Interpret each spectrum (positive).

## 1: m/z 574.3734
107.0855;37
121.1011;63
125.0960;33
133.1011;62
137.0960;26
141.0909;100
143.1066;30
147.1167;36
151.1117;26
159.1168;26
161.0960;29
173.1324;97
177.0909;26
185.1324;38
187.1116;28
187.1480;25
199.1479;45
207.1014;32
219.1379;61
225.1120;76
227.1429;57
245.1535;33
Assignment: Likely formula C33H48O7 ([M+NH4]+, ion C33H52NO7+). Retention time: 7.0 min.
Candidates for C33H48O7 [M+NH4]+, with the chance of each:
Kazusamycin, CCC(C=CC1OC(=O)C=CC1C)=CC(C)CC=CC(C)=CC(CO)C(=O)C(C)C(O)C(C)CC(C)=CC(=O)O, p=10%
globostellatic acid C, COC(C=CC(C)=CC=CC(C)=C1C(=O)CC2C1(C)CCC1C2(C)CCC(OC(C)=O)C1(C)C(=O)O)C(C)(C)O, p=4%
something else, p=86%
Peak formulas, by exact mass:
107.0855: C8H11+
121.1011: C9H13+
125.0960: C8H13O+
133.1011: C10H13+
137.0960: C9H13O+
141.0909: C8H13O2+
143.1066: C8H15O2+
147.1167: C11H15+
151.1117: C10H15O+
159.1168: C12H15+
161.0960: C11H13O+
173.1324: C13H17+
177.0909: C11H13O2+
185.1324: C14H17+
187.1116: C13H15O+
187.1480: C14H19+
199.1479: C15H19+
207.1014: C12H15O3+
219.1379: C14H19O2+
225.1120: C12H17O4+
227.1429: C16H19O+
245.1535: C16H21O2+

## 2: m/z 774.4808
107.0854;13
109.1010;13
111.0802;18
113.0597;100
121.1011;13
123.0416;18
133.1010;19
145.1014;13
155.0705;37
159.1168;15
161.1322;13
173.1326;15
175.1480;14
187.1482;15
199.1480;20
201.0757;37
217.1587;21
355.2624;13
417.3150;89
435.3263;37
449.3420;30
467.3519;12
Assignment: Likely formula C43H64O11 ([M+NH4]+, ion C43H68NO11+). Retention time: 7.0 min.
Peak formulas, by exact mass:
107.0854: C8H11+
109.1010: C8H13+
111.0802: C7H11O+
113.0597: C6H9O2+
121.1011: C9H13+
133.1010: C10H13+
145.1014: C11H13+
155.0705: C8H11O3+
159.1168: C12H15+
161.1322: C12H17+
173.1326: C13H17+
175.1480: C13H19+
187.1482: C14H19+
199.1480: C15H19+
201.0757: C9H13O5+
217.1587: C15H21O+
355.2624: C24H35O2+
417.3150: C30H41O+
435.3263: C30H43O2+
449.3420: C31H45O2+
467.3519: C31H47O3+

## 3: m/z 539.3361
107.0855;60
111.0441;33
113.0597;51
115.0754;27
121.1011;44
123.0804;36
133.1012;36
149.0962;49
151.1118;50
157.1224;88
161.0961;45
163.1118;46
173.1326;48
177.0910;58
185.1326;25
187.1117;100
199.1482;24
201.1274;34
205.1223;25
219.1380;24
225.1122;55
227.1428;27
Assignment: The ion is C33H47O6+. Another ion of the same compound would help confirm this. Retention time: 7.0 min.
Peak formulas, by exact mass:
107.0855: C8H11+
111.0441: C6H7O2+
113.0597: C6H9O2+
115.0754: C6H11O2+
121.1011: C9H13+
133.1012: C10H13+
149.0962: C10H13O+
151.1118: C10H15O+
157.1224: C9H17O2+
161.0961: C11H13O+
163.1118: C11H15O+
173.1326: C13H17+
177.0910: C11H13O2+
185.1326: C14H17+
187.1117: C13H15O+
199.1482: C15H19+
201.1274: C14H17O+
205.1223: C13H17O2+
219.1380: C14H19O2+
225.1122: C12H17O4+
227.1428: C16H19O+

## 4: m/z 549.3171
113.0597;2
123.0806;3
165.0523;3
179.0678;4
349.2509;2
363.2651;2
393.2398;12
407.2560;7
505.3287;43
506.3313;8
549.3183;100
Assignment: Likely formula C32H46O6 ([M+Na]+, ion C32H46NaO6+). Retention time: 7.5 min.
Candidates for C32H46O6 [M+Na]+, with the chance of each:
leptomycin A, CC(C=CC1OC(=O)C=CC1C)=CC(C)CC=CC(C)=CC(C)C(=O)C(C)C(O)C(C)CC(C)=CC(=O)O, p=15%
CCC(C=CC1CC=CC(=O)O1)=CC(C)CC=CC(C)=CC(C)C(=O)C(C)C(O)C(C)CC(C)=CC(=O)O, p=11%
CCC(C=CC1OC(=O)C=CC1C)=CCCC=CC(C)=CC(C)C(=O)C(C)C(O)C(C)CC(C)=CC(=O)O, p=4%
something else, p=70%
Peak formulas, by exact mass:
113.0597: C6H9O2+
165.0523: C7H10NaO3+
179.0678: C8H12NaO3+
363.2651: C24H36NaO+
393.2398: C24H34NaO3+
505.3287: C31H46NaO4+ (loss of CO2)
549.3183: C32H46NaO6+ precursor

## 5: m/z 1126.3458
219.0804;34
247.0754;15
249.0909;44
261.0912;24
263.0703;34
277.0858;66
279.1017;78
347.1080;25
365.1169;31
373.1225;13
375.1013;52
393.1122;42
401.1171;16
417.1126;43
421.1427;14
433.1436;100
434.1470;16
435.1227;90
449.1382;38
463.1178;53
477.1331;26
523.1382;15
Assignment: Unassigned. Retention time: 7.6 min.

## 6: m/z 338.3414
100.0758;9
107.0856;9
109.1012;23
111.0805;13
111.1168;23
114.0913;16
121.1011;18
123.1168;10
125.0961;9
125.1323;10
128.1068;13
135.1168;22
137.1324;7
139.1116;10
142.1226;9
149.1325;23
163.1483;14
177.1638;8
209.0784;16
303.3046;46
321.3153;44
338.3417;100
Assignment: C22H43NO, [M+H]+: FA 22:1 amide or an isomer (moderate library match). Retention time: 8.5 min.
Peak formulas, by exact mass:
109.1012: C8H13+
111.1168: C8H15+
114.0913: C6H12NO+
121.1011: C9H13+
123.1168: C9H15+
125.1323: C9H17+
128.1068: C7H14NO+
135.1168: C10H15+
137.1324: C10H17+
139.1116: C9H15O+
142.1226: C8H16NO+
149.1325: C11H17+
163.1483: C12H19+
177.1638: C13H21+
303.3046: C22H39+ (loss of H2O + NH3)
321.3153: C22H41O+ (loss of NH3)
338.3417: C22H44NO+ precursor

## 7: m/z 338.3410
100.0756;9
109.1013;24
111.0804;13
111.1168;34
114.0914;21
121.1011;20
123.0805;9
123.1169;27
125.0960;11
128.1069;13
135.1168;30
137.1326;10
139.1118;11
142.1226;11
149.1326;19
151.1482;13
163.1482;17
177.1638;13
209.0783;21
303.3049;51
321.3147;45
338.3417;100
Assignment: Tentative: FA 22:1 amide (C22H43NO, [M+H]+). Retention time: 8.6 min.
Peak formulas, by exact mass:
109.1013: C8H13+
111.1168: C8H15+
114.0914: C6H12NO+
121.1011: C9H13+
123.1169: C9H15+
128.1069: C7H14NO+
135.1168: C10H15+
137.1326: C10H17+
139.1118: C9H15O+
142.1226: C8H16NO+
149.1326: C11H17+
151.1482: C11H19+
163.1482: C12H19+
177.1638: C13H21+
303.3049: C22H39+ (loss of H2O + NH3)
321.3147: C22H41O+ (loss of NH3)
338.3417: C22H44NO+ precursor

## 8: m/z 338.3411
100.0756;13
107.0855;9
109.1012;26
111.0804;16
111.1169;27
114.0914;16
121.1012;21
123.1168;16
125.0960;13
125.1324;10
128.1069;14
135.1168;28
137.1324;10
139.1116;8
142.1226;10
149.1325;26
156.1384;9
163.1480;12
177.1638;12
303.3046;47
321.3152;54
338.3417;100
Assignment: Lipid FA 22:1 amide (C22H43NO, [M+H]+), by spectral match. Retention time: 9.0 min.
Peak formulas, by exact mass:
109.1012: C8H13+
111.1169: C8H15+
114.0914: C6H12NO+
121.1012: C9H13+
123.1168: C9H15+
125.1324: C9H17+
128.1069: C7H14NO+
135.1168: C10H15+
137.1324: C10H17+
139.1116: C9H15O+
142.1226: C8H16NO+
149.1325: C11H17+
156.1384: C9H18NO+
163.1480: C12H19+
177.1638: C13H21+
303.3046: C22H39+ (loss of H2O + NH3)
321.3152: C22H41O+ (loss of NH3)
338.3417: C22H44NO+ precursor

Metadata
Organism or sample type: Streptomyces sp.
MS platform: Q Exactive
Extract: methanol
Method: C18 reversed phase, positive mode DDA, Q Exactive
Medium: ISP-2 agar
Material: culture extract
Time: 14 days
Data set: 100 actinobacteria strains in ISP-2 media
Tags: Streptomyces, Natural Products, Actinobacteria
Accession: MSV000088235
